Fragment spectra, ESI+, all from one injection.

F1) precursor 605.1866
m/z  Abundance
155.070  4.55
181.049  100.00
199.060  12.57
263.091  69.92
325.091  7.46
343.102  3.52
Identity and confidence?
Ion C29H33O14+, likely [M+H]+ of C29H32O14; structure open. tR 288 s.
Candidates for C29H32O14 [M+H]+, with the chance of each: COc1cc(C(=O)OCC2OC(OC(C)(C)C3Cc4cc5ccc(=O)oc5c(O)c4O3)C(O)C(O)C2O)cc(OC)c1O (in silico) 10%; something else 90%
Annotated peaks: 155.070 C8H11O3+; 181.049 C9H9O4+; 199.060 C9H11O5+; 263.091 C14H15O5+; 325.091 C15H17O8+

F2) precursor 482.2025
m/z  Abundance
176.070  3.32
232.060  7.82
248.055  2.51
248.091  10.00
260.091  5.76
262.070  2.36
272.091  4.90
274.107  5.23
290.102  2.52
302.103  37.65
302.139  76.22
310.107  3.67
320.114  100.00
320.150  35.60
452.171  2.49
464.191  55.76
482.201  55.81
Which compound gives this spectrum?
Ion formula C23H32NO10+; adduct and structure open. tR 280 s.
Annotated peaks: 232.060 C12H10NO4+; 248.091 C13H14NO4+; 260.091 C14H14NO4+; 272.091 C15H14NO4+; 274.107 C15H16NO4+; 302.103 C16H16NO5+; 302.139 C17H20NO4+; 320.114 C16H18NO6+; 320.150 C17H22NO5+; 464.191 C23H30NO9+ (loss of H2O); 482.201 C23H32NO10+ precursor

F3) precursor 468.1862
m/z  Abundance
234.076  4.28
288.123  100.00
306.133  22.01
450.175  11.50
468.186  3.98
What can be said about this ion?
Ion C22H30NO10+, likely [M+H]+ of C22H29NO10; structure open. Class: Quinolines and derivatives. tR 285 s.
Annotated peaks: 234.076 C12H12NO4+; 288.123 C16H18NO4+; 306.133 C16H20NO5+; 450.175 C22H28NO9+ (loss of H2O); 468.186 C22H30NO10+ precursor

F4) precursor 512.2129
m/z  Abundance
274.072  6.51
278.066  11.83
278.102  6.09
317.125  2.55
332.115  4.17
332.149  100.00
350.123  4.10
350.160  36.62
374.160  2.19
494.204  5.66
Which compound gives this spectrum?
Ion formula C24H34NO11+; adduct and structure open. tR 289 s.
Annotated peaks: 274.072 C14H12NO5+; 278.066 C13H12NO6+; 278.102 C14H16NO5+; 332.115 C17H18NO6+; 332.149 C18H22NO5+; 350.123 C17H20NO7+; 350.160 C18H24NO6+; 494.204 C24H32NO10+ (loss of H2O)

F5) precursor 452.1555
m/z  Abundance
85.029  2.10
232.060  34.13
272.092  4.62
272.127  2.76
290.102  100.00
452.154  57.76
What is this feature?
Ion formula C21H26NO10+; adduct and structure open. tR 290 s.
Annotated peaks: 232.060 C12H10NO4+; 272.092 C15H14NO4+; 290.102 C15H16NO5+; 452.154 C21H26NO10+ precursor

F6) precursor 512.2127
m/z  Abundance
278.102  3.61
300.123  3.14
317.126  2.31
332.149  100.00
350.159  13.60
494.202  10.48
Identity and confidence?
Ion formula C24H34NO11+; adduct and structure open. tR 282 s.
Annotated peaks: 332.149 C18H22NO5+; 350.159 C18H24NO6+; 494.202 C24H32NO10+ (loss of H2O)

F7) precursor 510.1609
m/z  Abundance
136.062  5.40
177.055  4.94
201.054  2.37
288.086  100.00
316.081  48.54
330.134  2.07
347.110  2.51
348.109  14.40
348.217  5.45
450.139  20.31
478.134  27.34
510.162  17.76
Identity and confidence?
Level 4: C23H28NO12+. tR 275 s.
Annotated peaks: 177.055 C10H9O3+; 288.086 C15H14NO5+; 316.081 C16H14NO6+; 348.109 C17H18NO7+; 450.139 C21H24NO10+ (loss of C2H4O2); 478.134 C22H24NO11+ (loss of CH4O); 510.162 C23H28NO12+ precursor

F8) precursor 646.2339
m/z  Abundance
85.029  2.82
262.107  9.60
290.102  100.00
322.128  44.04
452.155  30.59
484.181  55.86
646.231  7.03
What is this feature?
Ion formula C28H40NO16+; adduct and structure open. tR 280 s.
Annotated peaks: 262.107 C14H16NO4+; 290.102 C15H16NO5+; 322.128 C16H20NO6+; 452.155 C21H26NO10+; 484.181 C22H30NO11+; 646.231 C28H40NO16+ precursor

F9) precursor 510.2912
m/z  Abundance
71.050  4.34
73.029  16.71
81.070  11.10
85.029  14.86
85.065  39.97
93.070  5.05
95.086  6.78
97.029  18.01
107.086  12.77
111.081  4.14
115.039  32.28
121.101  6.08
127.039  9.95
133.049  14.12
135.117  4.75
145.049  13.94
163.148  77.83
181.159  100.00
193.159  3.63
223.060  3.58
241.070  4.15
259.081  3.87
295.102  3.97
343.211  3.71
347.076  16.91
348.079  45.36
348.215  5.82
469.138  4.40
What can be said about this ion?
Ion C23H44NO11+, likely [M+NH4]+ of C23H40O11; structure open. tR 288 s.
Annotated peaks: 71.050 C4H7O+; 73.029 C3H5O2+; 81.070 C6H9+; 85.029 C4H5O2+; 85.065 C5H9O+; 93.070 C7H9+; 95.086 C7H11+; 97.029 C5H5O2+; 107.086 C8H11+; 111.081 C7H11O+; 115.039 C5H7O3+; 121.101 C9H13+; 127.039 C6H7O3+; 133.049 C5H9O4+; 135.117 C10H15+; 145.049 C6H9O4+; 163.148 C12H19+; 181.159 C12H21O+; 241.070 C11H13O6+

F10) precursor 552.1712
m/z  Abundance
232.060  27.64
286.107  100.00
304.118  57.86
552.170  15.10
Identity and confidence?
Ion formula probably C25H30NO13+. tR 286 s.
Annotated peaks: 232.060 C12H10NO4+; 286.107 C16H16NO4+; 304.118 C16H18NO5+; 552.170 C25H30NO13+ precursor

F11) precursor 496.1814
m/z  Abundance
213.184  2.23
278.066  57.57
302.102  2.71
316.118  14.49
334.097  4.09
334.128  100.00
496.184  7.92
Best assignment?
Ion formula probably C23H30NO11+. tR 288 s.
Annotated peaks: 278.066 C13H12NO6+; 316.118 C17H18NO5+; 334.128 C17H20NO6+; 496.184 C23H30NO11+ precursor

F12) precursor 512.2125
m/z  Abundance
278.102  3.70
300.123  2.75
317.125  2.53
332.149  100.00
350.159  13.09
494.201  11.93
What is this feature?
Ion formula C24H34NO11+; adduct and structure open. tR 283 s.
Annotated peaks: 332.149 C18H22NO5+; 350.159 C18H24NO6+; 494.201 C24H32NO10+ (loss of H2O)

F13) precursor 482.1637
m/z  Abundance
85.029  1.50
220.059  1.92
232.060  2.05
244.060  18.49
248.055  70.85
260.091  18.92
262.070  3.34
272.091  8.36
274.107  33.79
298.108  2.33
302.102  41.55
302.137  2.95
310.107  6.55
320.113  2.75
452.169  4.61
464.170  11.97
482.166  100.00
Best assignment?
Ion formula C20H29NNaO11+; adduct and structure open. This ion alone may not settle the call. tR 275 s.
Annotated peaks: 244.060 C13H10NO4+; 248.055 C12H10NO5+; 260.091 C14H14NO4+; 262.070 C13H12NO5+; 274.107 C15H16NO4+; 302.137 C15H21NNaO4+; 310.107 C18H16NO4+; 482.166 C20H29NNaO11+ precursor

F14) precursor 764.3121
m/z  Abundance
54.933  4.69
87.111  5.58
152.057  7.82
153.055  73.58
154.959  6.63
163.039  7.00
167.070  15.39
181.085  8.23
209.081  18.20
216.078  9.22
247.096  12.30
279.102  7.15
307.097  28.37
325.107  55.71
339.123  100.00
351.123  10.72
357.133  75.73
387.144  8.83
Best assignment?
Ion C37H50NO16+, likely [M+NH4]+ of C37H46O16; structure open. tR 285 s.
Candidates for C37H46O16 [M+NH4]+, with the chance of each: COc1cc(C(O)C(CO)Oc2c(OC)cc(C3Oc4c(OC)cc(C=CCO)cc4C3COC3OC(CO)C(O)C(O)C3O)cc2OC)ccc1O 12%; COc1cc(C(O)C(CO)Oc2c(OC)cc(C3Oc4c(OC)cc(C=CCO)cc4C3CO)cc2OC)ccc1OC1OC(CO)C(O)C(O)C1O (in silico) 3%; something else 85%
Annotated peaks: 153.055 C8H9O3+; 163.039 C9H7O3+; 167.070 C9H11O3+; 181.085 C10H13O3+; 209.081 C11H13O4+; 247.096 C14H15O4+; 279.102 C18H15O3+; 307.097 C19H15O4+; 325.107 C19H17O5+; 339.123 C20H19O5+; 351.123 C21H19O5+; 357.133 C20H21O6+; 387.144 C21H23O7+

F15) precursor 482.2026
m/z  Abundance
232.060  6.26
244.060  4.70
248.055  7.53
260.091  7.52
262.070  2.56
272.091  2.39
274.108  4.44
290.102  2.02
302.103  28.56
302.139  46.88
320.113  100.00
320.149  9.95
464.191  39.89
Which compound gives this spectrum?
Ion formula C23H32NO10+; adduct and structure open. tR 279 s.
Annotated peaks: 232.060 C12H10NO4+; 244.060 C13H10NO4+; 248.055 C12H10NO5+; 260.091 C14H14NO4+; 274.108 C15H16NO4+; 302.103 C16H16NO5+; 302.139 C17H20NO4+; 320.113 C16H18NO6+; 320.149 C17H22NO5+; 464.191 C23H30NO9+ (loss of H2O)

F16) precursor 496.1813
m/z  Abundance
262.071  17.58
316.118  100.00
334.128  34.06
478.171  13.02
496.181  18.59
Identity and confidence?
Ion formula C23H30NO11+; adduct and structure open. tR 275 s.
Annotated peaks: 262.071 C13H12NO5+; 316.118 C17H18NO5+; 334.128 C17H20NO6+; 478.171 C23H28NO10+ (loss of H2O); 496.181 C23H30NO11+ precursor

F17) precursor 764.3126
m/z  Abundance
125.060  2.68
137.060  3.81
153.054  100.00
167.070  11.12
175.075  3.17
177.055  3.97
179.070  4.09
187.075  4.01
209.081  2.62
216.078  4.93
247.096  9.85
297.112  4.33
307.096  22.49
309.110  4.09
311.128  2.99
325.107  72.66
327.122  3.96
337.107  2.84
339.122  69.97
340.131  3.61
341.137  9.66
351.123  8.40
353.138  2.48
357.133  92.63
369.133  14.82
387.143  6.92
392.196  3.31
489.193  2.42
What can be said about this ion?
Ion C37H50NO16+, likely [M+NH4]+ of C37H46O16; structure open. tR 289 s.
Candidates for C37H46O16 [M+NH4]+, with the chance of each: COc1cc(C(O)C(CO)Oc2c(OC)cc(C3Oc4c(OC)cc(C=CCO)cc4C3COC3OC(CO)C(O)C(O)C3O)cc2OC)ccc1O 13%; COc1cc(C(O)C(CO)Oc2c(OC)cc(C3Oc4c(OC)cc(C=CCO)cc4C3CO)cc2OC)ccc1OC1OC(CO)C(O)C(O)C1O (in silico) 3%; something else 84%
Annotated peaks: 153.054 C8H9O3+; 167.070 C9H11O3+; 179.070 C10H11O3+; 187.075 C12H11O2+; 247.096 C14H15O4+; 297.112 C18H17O4+; 307.096 C19H15O4+; 325.107 C19H17O5+; 339.122 C20H19O5+; 341.137 C20H21O5+; 351.123 C21H19O5+; 357.133 C20H21O6+; 369.133 C21H21O6+; 387.143 C21H23O7+

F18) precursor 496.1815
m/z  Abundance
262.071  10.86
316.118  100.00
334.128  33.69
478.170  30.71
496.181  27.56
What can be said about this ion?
Ion C23H30NO11+, likely [M+H]+ of C23H29NO11; structure open. Class: Quinolines and derivatives. tR 274 s.
Annotated peaks: 262.071 C13H12NO5+; 316.118 C17H18NO5+; 334.128 C17H20NO6+; 478.170 C23H28NO10+ (loss of H2O); 496.181 C23H30NO11+ precursor

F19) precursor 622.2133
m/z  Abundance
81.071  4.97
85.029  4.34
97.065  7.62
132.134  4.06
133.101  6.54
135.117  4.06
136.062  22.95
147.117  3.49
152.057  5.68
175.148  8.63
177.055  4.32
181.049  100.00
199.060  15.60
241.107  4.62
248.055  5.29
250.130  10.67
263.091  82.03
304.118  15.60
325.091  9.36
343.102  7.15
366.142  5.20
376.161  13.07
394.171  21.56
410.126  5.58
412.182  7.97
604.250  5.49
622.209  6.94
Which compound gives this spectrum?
Ion formula C29H36NO14+; adduct and structure open. Class: Tannins. tR 289 s.
Annotated peaks: 85.029 C4H5O2+; 97.065 C6H9O+; 133.101 C10H13+; 135.117 C10H15+; 175.148 C13H19+; 177.055 C10H9O3+; 181.049 C9H9O4+; 199.060 C9H11O5+; 241.107 C12H17O5+; 248.055 C12H10NO5+; 263.091 C14H15O5+; 304.118 C16H18NO5+; 325.091 C15H17O8+; 343.102 C15H19O9+; 376.161 C16H26NO9+; 394.171 C16H28NO10+; 410.126 C22H20NO7+; 622.209 C29H36NO14+ precursor

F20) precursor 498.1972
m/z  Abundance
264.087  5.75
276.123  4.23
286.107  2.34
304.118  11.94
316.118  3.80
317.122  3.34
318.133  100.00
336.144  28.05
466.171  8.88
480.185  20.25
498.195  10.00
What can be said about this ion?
Ion C23H32NO11+, likely [M+H]+ of C23H31NO11; structure open. tR 274 s.
Annotated peaks: 264.087 C13H14NO5+; 276.123 C15H18NO4+; 304.118 C16H18NO5+; 318.133 C17H20NO5+; 336.144 C17H22NO6+; 466.171 C22H28NO10+ (loss of CH4O); 480.185 C23H30NO10+ (loss of H2O); 498.195 C23H32NO11+ precursor

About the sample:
Organism or sample type: Ptelea trifoliata
Instrument: Orbitrap Fusion
Sample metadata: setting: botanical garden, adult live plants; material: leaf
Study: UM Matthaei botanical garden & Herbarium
Tags: Plant peptides
